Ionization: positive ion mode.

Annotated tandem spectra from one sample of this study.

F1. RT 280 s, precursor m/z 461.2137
67.0544 <2> C5H7+, 69.0701 <5> C5H9+, 81.0698 <6> C6H9+, 84.0809 <18> C5H10N+, 93.0699 <3> C7H9+, 95.0855 <6> C7H11+, 97.0647 <2> C6H9O+, 105.0699 <2> C8H9+, 107.0853 <5> C8H11+, 109.1011 <3> C8H13+, 119.0851 <2> C9H11+, 121.1011 <2> C9H13+, 126.0217 <3>, 130.0861 <6> C6H12NO2+, 133.0645 <2> C9H9O+, 133.1014 <2> C10H13+, 135.0806 <2> C9H11O+, 135.1170 <2> C10H15+, 145.1013 <2> C11H13+, 149.0960 <2> C10H13O+, 157.1010 <2> C12H13+, 192.1119 <7> C8H12N6+•, 207.0267 <3>, 261.1459 <2>, 274.1437 <14> C16H20NO3+, 277.1771 <3>, 337.1763 <17>, 345.2037 <6>, 355.1903 <3>, 373.1981 <2> C18H25N6O3+ (loss of C3H4O3), 375.2261 <2>, 393.2396 <8>, 401.1936 <20> C19H25N6O4+ (loss of C2H4O2), 429.1884 <8> C20H25N6O5+ (loss of CH4O), 443.2036 <26> C21H27N6O5+ (loss of H2O), 461.2139 <100> C21H29N6O6+ (precursor)
Call: Formula C21H28N6O6 ([M+H]+), rings plus double bonds: 11. No structure assigned.

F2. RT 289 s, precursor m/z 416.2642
58.0657 <5> C3H8N+, 59.0735 <15>, 60.0812 <30> C3H10N+, 67.0546 <9> C5H7+, 69.0702 <5> C5H9+, 79.0544 <5> C6H7+, 81.0701 <16> C6H9+, 83.0858 <8> C6H11+, 85.0286 <40> C4H5O2+, 93.0700 <16> C7H9+, 95.0854 <15> C7H11+, 99.0805 <8> C6H11O+, 103.0392 <10> C4H7O3+, 107.0854 <10> C8H11+, 109.1011 <18> C8H13+, 118.0863 <12> C5H12NO2+, 119.0854 <4> C9H11+, 121.1013 <16> C9H13+, 131.0853 <7> C10H11+, 135.1169 <8> C10H15+, 144.1020 <13> C7H14NO2+, 145.1013 <13> C11H13+, 147.1171 <11> C11H15+, 159.1171 <12> C12H15+, 161.1330 <10> C12H17+, 162.1127 <100> C7H16NO3+, 180.1024 <12> C10H14NO2+, 199.1486 <8> C15H19+, 213.1641 <8> C16H21+, 255.2104 <10> C19H27+, 273.2218 <5> C19H29O+, 381.3145 <18>, 397.3090 <11>, 398.2547 <19> C21H36NO6+ (loss of H2O), 399.3260 <9>, 416.2654 <99> C21H38NO7+ (precursor)
Call: Ion C21H38NO7+, likely [M+H]+ of C21H37NO7; structure open. Class: Fatty Acyls.

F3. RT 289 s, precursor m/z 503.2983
81.0701 <26> C6H9+, 95.0856 <42> C7H11+, 105.0699 <24> C8H9+, 107.0854 <55> C8H11+, 109.1011 <37> C8H13+, 111.0805 <13> C7H11O+, 119.0856 <41> C9H11+, 121.1011 <54> C9H13+, 123.0808 <24> C8H11O+, 123.1167 <15> C9H15+, 131.0856 <12> C10H11+, 133.1009 <31> C10H13+, 135.1167 <12> C10H15+, 137.0962 <12> C9H13O+, 145.1013 <40> C11H13+, 147.1167 <32> C11H15+, 149.1324 <12> C11H17+, 157.1012 <28> C12H13+, 159.1169 <40> C12H15+, 161.1322 <51> C12H17+, 162.1124 <41>, 171.1168 <28> C13H15+, 173.1326 <100> C13H17+, 175.1476 <14> C13H19+, 185.1327 <28> C14H17+, 187.1484 <25> C14H19+, 189.1277 <13> C13H17O+, 199.1479 <13> C15H19+, 221.1538 <26> C14H21O2+, 233.1543 <14> C15H21O2+, 353.2480 <13> C24H33O2+, 371.2579 <25> C24H35O3+, 393.2794 <29> C27H37O2+, 421.2739 <34> C28H37O3+ (loss of CH6O4), 439.2848 <42> C28H39O4+ (loss of CH2O2 + H2O), 447.3460 <13>
Call: Composition C29H43O7+; not identified further.

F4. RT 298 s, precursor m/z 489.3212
81.0700 <40> C6H9+, 93.0700 <34> C7H9+, 95.0854 <57> C7H11+, 105.0698 <34> C8H9+, 107.0854 <59> C8H11+, 109.1014 <56> C8H13+, 119.0856 <57> C9H11+, 121.1010 <48> C9H13+, 131.0855 <24> C10H11+, 133.1011 <36> C10H13+, 135.0808 <24>, 135.1166 <46> C10H15+, 145.1015 <56> C11H13+, 147.1169 <54> C11H15+, 149.0960 <35>, 149.1328 <36> C11H17+, 159.1167 <49> C12H15+, 161.1326 <58> C12H17+, 163.1480 <39> C12H19+, 171.1166 <34> C13H15+, 173.1327 <100> C13H17+, 175.1484 <67> C13H19+, 185.1324 <38> C14H17+, 187.1483 <82> C14H19+, 189.1272 <28>, 189.1634 <34> C14H21+, 191.1435 <75>, 201.1638 <26> C15H21+, 205.1591 <24> C14H21O+, 209.1537 <35>, 233.1535 <39> C15H21O2+, 259.1695 <26>, 407.2954 <59> C28H39O2+ (loss of CH6O4), 425.3048 <45> C28H41O3+ (loss of CH2O2 + H2O), 453.2982 <24> C29H41O4+ (loss of 2 H2O), 489.3185 <57> C29H45O6+ (precursor)
Call: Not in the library, but it fragments like ilexgeninA (CC1CCC2(C(=O)O)CCC3(C)C(=CCC4C5(C)CCC(O)C(C)(C(=O)O)C5CCC43C)C2C1(C)O) offset by -14.0157 = -CH2. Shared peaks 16, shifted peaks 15. So [M+H]+ of C29H44O6. Treat the relationship as a lead only.

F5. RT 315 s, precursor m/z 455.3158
81.0702 <34> C6H9+, 93.0699 <17> C7H9+, 95.0855 <44> C7H11+, 105.0698 <18> C8H9+, 107.0856 <33> C8H11+, 109.1012 <41> C8H13+, 119.0856 <22> C9H11+, 121.1012 <58> C9H13+, 123.0553 <18>, 126.0214 <21>, 131.0856 <12> C10H11+, 133.1011 <26> C10H13+, 135.1168 <29> C10H15+, 145.1014 <23> C11H13+, 147.1167 <25> C11H15+, 149.0960 <43> C10H13O+, 149.1324 <34> C11H17+, 157.1013 <24> C12H13+, 159.1174 <24> C12H15+, 161.1326 <20> C12H17+, 163.1488 <11> C12H19+, 171.1167 <11> C13H15+, 173.1325 <27> C13H17+, 175.1484 <17> C13H19+, 177.1638 <100> C13H21+, 185.1323 <15>, 187.1482 <17> C14H19+, 189.1641 <28> C14H21+, 191.1800 <8> C14H23+, 199.1485 <14> C15H19+, 201.1279 <13> C14H17O+, 203.1794 <15>, 219.1385 <14> C14H19O2+, 233.1531 <13>, 447.3468 <12>, 455.3131 <37> C29H43O4+ (precursor)
Call: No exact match. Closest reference: Enoxolone, CC1(C(=O)O)CCC2(C)CCC3(C)C(=C2C1)CC(=O)C1C2(C)CCC(O)C(C)(C)C2CCC13C ([M+H]+ 471.3469), shifted by -16.0313 (-CH4). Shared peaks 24, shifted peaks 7. Ion C29H43O4+, neutral C29H42O4. The link is tentative.

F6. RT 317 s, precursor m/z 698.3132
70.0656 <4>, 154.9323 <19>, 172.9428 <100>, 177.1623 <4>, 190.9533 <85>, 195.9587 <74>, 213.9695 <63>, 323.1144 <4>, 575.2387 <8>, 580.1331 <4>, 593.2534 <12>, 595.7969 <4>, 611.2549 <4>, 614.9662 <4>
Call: No annotation.

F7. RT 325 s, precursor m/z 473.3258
81.0703 <32> C6H9+, 93.0699 <11> C7H9+, 95.0854 <33> C7H11+, 105.0699 <10> C8H9+, 107.0857 <37> C8H11+, 109.1013 <15> C8H13+, 119.0857 <31> C9H11+, 121.1012 <50> C9H13+, 123.1173 <11> C9H15+, 126.0222 <9>, 131.0855 <9> C10H11+, 133.1014 <27> C10H13+, 135.1167 <15> C10H15+, 145.1014 <33> C11H13+, 147.1170 <25> C11H15+, 149.0962 <100> C10H13O+, 149.1330 <8> C11H17+, 150.0988 <9>, 159.1170 <35> C12H15+, 161.1324 <33> C12H17+, 162.1127 <31>, 163.1486 <26> C12H19+, 171.1170 <8> C13H15+, 173.1329 <26> C13H17+, 175.1488 <27> C13H19+, 177.1639 <13> C13H21+, 180.1024 <9>, 185.1322 <25>, 187.1486 <31> C14H19+, 189.1278 <9> C13H17O+, 191.1434 <15> C13H19O+, 199.1479 <10> C15H19+, 201.1647 <12>, 233.1539 <8>, 409.3123 <9> C28H41O2+ (loss of CH2O2 + H2O), 473.3311 <63> C29H45O5+ (precursor)
Call: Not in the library, but it fragments like Enoxolone (CC1(C(=O)O)CCC2(C)CCC3(C)C(=C2C1)CC(=O)C1C2(C)CCC(O)C(C)(C)C2CCC13C) offset by +1.9793 = +O -CH2. (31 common, 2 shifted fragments) Likely C29H44O5, observed as [M+H]+. The scaffold is a hypothesis.

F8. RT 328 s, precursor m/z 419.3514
69.0701 <9>, 79.0546 <7> C6H7+, 81.0701 <50> C6H9+, 83.0854 <6> C6H11+, 93.0699 <16> C7H9+, 95.0855 <24> C7H11+, 99.0805 <41> C6H11O+, 105.0702 <17> C8H9+, 107.0856 <10> C8H11+, 109.1013 <20> C8H13+, 112.9143 <4>, 119.0852 <5> C9H11+, 121.1015 <18> C9H13+, 126.0220 <5>, 127.1113 <29> C8H15O+, 133.1013 <6> C10H13+, 135.1167 <17> C10H15+, 145.1012 <5> C11H13+, 147.1174 <15> C11H15+, 149.1326 <8> C11H17+, 159.1169 <9> C12H15+, 161.1324 <15> C12H17+, 162.1135 <5>, 163.1479 <6> C12H19+, 175.1484 <8> C13H19+, 199.1481 <5>, 255.2106 <25>, 257.2256 <23>, 273.2214 <23>, 365.3215 <5>, 383.3300 <5>, 401.3420 <100> C27H45O2+ (loss of H2O), 402.3463 <7>
Call: Level 3: related to the [M+H]+ ion of 22,26-Epimino-5alpha-cholestan-3beta,20-diol, CC1CCC(C(C)(O)C2CCC3C4CCC5CC(O)CCC5(C)C4CCC32C)NC1, with +O -HN (+0.9840 Da). 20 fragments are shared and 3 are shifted. Likely C27H46O3, observed as [M+H]+. The scaffold is a hypothesis.

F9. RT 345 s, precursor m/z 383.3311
67.0546 <12> C5H7+, 69.0703 <23> C5H9+, 79.0546 <6> C6H7+, 81.0700 <69> C6H9+, 83.0855 <25> C6H11+, 84.0810 <20>, 93.0700 <20> C7H9+, 95.0856 <44> C7H11+, 105.0702 <24> C8H9+, 107.0856 <22> C8H11+, 109.1014 <52> C8H13+, 119.0860 <17> C9H11+, 121.1012 <29> C9H13+, 123.1170 <14> C9H15+, 133.1012 <20> C10H13+, 135.1170 <23> C10H15+, 145.1015 <16> C11H13+, 147.1169 <23> C11H15+, 149.1328 <18> C11H17+, 157.1013 <15> C12H13+, 159.1174 <31> C12H15+, 161.1327 <21> C12H17+, 163.1483 <9> C12H19+, 175.1479 <16> C13H19+, 187.1474 <6> C14H19+, 189.1639 <15> C14H21+, 201.1642 <23> C15H21+, 203.1797 <18> C15H23+, 213.1633 <6> C16H21+, 215.1803 <22> C16H23+, 229.1952 <7> C17H25+, 241.1967 <6>, 255.2109 <23> C19H27+, 257.2273 <7>, 365.3210 <29> C27H41+ (loss of H2O), 383.3314 <100> C27H43O+ (precursor)
Call: Level 2: 24-oxocholesterol (LMST01010133) | C27H44O2 | [M+H-H2O]+ | CC(C)C(=O)CCC(C)C1CCC2C3CC=C4CC(O)CCC4(C)C3CCC12C. Class: Lipids and lipid-like molecules > Steroids and steroid derivatives.

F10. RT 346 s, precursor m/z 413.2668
67.0547 <4> C5H7+, 69.0664 <2>, 69.0702 <2> C5H9+, 81.0702 <12> C6H9+, 93.0702 <3> C7H9+, 95.0855 <14> C7H11+, 105.0699 <4> C8H9+, 107.0858 <7> C8H11+, 109.1012 <14> C8H13+, 119.0859 <5> C9H11+, 121.1015 <3> C9H13+, 122.0558 <2>, 123.1175 <3> C9H15+, 124.0641 <3>, 133.1009 <5> C10H13+, 135.0804 <27> C9H11O+, 135.1166 <6> C10H15+, 145.1011 <6> C11H13+, 147.1171 <6> C11H15+, 149.0965 <4> C10H13O+, 149.1329 <3> C11H17+, 161.1329 <4> C12H17+, 173.1326 <3> C13H17+, 187.1487 <4> C14H19+, 189.1630 <4> C14H21+, 201.1639 <4> C15H21+, 205.1588 <13> C14H21O+, 413.2710 <100> C26H37O4+ (precursor)
Call: Formula only (level 4): ion C26H37O4+; adduct uncertain.

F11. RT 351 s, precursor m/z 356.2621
61.0112 <18> C2H5S+, 67.0546 <56> C5H7+, 69.0703 <29> C5H9+, 79.0544 <20> C6H7+, 81.0701 <100> C6H9+, 83.0858 <19> C6H11+, 87.0264 <40> C4H7S+, 90.9769 <45>, 91.0544 <9> C7H7+, 93.0697 <43> C7H9+, 95.0856 <89> C7H11+, 105.0703 <18> C8H9+, 107.0858 <40> C8H11+, 109.1013 <49> C8H13+, 113.0421 <17> C6H9S+, 119.0857 <27> C9H11+, 121.1014 <44> C9H13+, 123.1170 <20> C9H15+, 131.0858 <9> C10H11+, 133.1014 <22> C10H13+, 135.1167 <39> C10H15+, 137.1327 <9> C10H17+, 141.0370 <11> C7H9OS+, 147.1165 <36> C11H15+, 149.1331 <19> C11H17+, 157.1049 <33> C9H17S+, 159.1168 <10> C12H15+, 161.1329 <28> C12H17+, 163.1482 <10> C12H19+, 171.1201 <17> C10H19S+, 175.1478 <17> C13H19+, 189.1644 <10> C14H21+, 215.1799 <29>, 220.9349 <21>, 279.2146 <21> C18H31S+ (loss of C2H7NO2), 339.2354 <66> C20H35O2S+ (loss of NH3)
Call: Ion C20H38NO2S+; neutral C20H37NO2S, RDBE 3; structure open.

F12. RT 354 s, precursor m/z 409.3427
81.0700 <6> C6H9+, 84.0809 <100> C5H10N+, 95.0859 <8> C7H11+, 126.0220 <4>, 130.0864 <14> C6H12NO2+, 135.0806 <5> C9H11O+, 147.1135 <6> C6H15N2O2+, 149.0962 <12> C10H13O+, 346.3105 <9> C23H40NO+ (loss of CH5NO2), 409.3435 <24> C24H45N2O3+ (precursor)
Call: Ion C24H45N2O3+, likely [M+H]+ of C24H44N2O3; structure open. Class: Carboxylic acids and derivatives.

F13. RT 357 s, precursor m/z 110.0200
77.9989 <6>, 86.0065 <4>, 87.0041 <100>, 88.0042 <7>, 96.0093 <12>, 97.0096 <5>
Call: Not annotated.

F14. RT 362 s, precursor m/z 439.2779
54.9894 <3>, 57.0704 <3> C4H9+, 62.0605 <4> C2H8NO+, 65.0970 <2>, 67.0545 <4> C5H7+, 67.0624 <2>, 69.0288 <2>, 69.0703 <3> C5H9+, 69.9981 <3>, 71.0862 <3> C5H11+, 81.0701 <12> C6H9+, 93.0702 <5> C7H9+, 95.0857 <19> C7H11+, 103.1052 <3>, 103.8913 <3>, 105.0697 <4> C8H9+, 107.0854 <5> C8H11+, 109.1011 <5> C8H13+, 119.0859 <4> C9H11+, 121.1015 <4> C9H13+, 128.0321 <14> C3H7NNaO3+, 135.1167 <4> C10H15+, 145.1010 <4> C11H13+, 147.1172 <4> C11H15+, 149.0961 <6> C10H13O+, 159.1161 <7> C12H15+, 161.1332 <5> C12H17+, 187.1489 <6> C14H19+, 201.1635 <4> C15H21+, 220.8950 <3>, 250.7393 <3>, 299.2581 <29> C18H35O3+, 352.2467 <20>, 421.2680 <5> C21H38N2NaO5+ (loss of H2O), 439.2780 <100> C21H40N2NaO6+ (precursor)
Call: Ion C21H40N2NaO6+, likely [M+Na]+ of C21H40N2O6; structure open. Class: Carboxylic acids and derivatives.

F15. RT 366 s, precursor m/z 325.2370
55.0548 <4>, 67.0547 <5>, 69.0702 <14>, 71.0859 <21>, 81.0700 <17> C6H9+, 83.0854 <6> C6H11+, 93.0699 <11> C7H9+, 95.0856 <17> C7H11+, 97.0650 <6>, 99.0804 <24> C6H11O+, 107.0854 <11> C8H11+, 109.0649 <16> C7H9O+, 109.1015 <6> C8H13+, 119.0857 <12> C9H11+, 121.1010 <6> C9H13+, 123.1169 <4> C9H15+, 131.0853 <5> C10H11+, 135.0814 <5> C9H11O+, 135.1171 <5> C10H15+, 139.1120 <10> C9H15O+, 165.1279 <64> C11H17O+, 173.1330 <5> C13H17+, 177.1273 <5> C12H17O+, 181.1585 <17> C12H21O+, 191.1424 <4> C13H19O+, 251.1643 <6> C15H23O3+ (loss of C4H10O), 261.2213 <23> C18H29O+ (loss of CH2O2 + H2O), 271.2048 <5> C19H27O+ (loss of 3 H2O), 289.2161 <48> C19H29O2+ (loss of 2 H2O), 307.2260 <100> C19H31O3+ (loss of H2O)
Call: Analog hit: FA 18:2;O | [M+H]+ | delta +27.9949 | +CO. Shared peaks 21, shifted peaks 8. So [M+H]+ of C19H32O4. The link is tentative.

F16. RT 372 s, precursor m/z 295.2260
55.0549 <24> C4H7+, 57.0704 <54> C4H9+, 67.0547 <25> C5H7+, 69.0703 <55> C5H9+, 71.0859 <54> C5H11+, 79.0545 <14> C6H7+, 81.0702 <64> C6H9+, 83.0858 <72> C6H11+, 85.1014 <33> C6H13+, 90.9766 <18>, 93.0699 <34> C7H9+, 95.0857 <51> C7H11+, 97.0650 <25> C6H9O+, 97.1014 <55> C7H13+, 107.0857 <43> C8H11+, 109.1015 <37> C8H13+, 111.0804 <28> C7H11O+, 111.1168 <19> C8H15+, 115.0755 <7>, 121.1013 <86> C9H13+, 123.1169 <22> C9H15+, 125.0965 <30> C8H13O+, 129.0912 <9> C7H13O2+, 135.1170 <79> C10H15+, 137.1327 <9> C10H17+, 139.1116 <28> C9H15O+, 149.1325 <54> C11H17+, 153.1275 <18> C10H17O+, 163.1486 <43> C12H19+, 167.1432 <9> C11H19O+, 181.1592 <21> C12H21O+, 219.2113 <100> C16H27+ (loss of C2H4O3), 237.2215 <71> C16H29O+ (loss of C2H2O2), 255.2319 <15>, 277.2176 <39>, 295.2237 <28> C18H31O3+ (precursor)
Call: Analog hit: MG 16:1 | [M+H-H2O]+ | delta -16.0313 | -CH4. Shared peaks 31, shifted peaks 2. That gives C18H31O3+. The formula is firmer than the structure.

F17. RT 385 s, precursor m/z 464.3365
54.9032 <5>, 69.0704 <5> C5H9+, 81.0703 <22> C6H9+, 93.0699 <7> C7H9+, 95.0856 <8> C7H11+, 126.0221 <12>, 129.9280 <5>, 130.0496 <8> C5H8NO3+, 136.0757 <58> C8H10NO+, 147.1169 <5> C11H15+, 149.0964 <32> C10H13O+, 165.0545 <57> C9H9O3+, 182.0817 <100> C9H12NO3+, 203.1902 <5>, 294.7292 <6>
Call: Ion C27H46NO5+, likely [M+H]+ of C27H45NO5; structure open. Class: Carboxylic acids and derivatives.

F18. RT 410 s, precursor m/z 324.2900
52.9582 <5>, 56.9652 <6>, 57.0705 <10> C4H9+, 69.0706 <7> C5H9+, 71.0859 <13> C5H11+, 81.0701 <12> C6H9+, 95.0857 <30> C7H11+, 109.1012 <11> C8H13+, 116.0016 <7>, 121.1016 <13> C9H13+, 135.1175 <12> C10H15+, 252.2701 <10> C17H34N+ (loss of C3H4O2), 264.2685 <100> C18H34N+ (loss of C2H4O2)
Call: Composition C20H38NO2+; not identified further. Class: Sphingolipids.
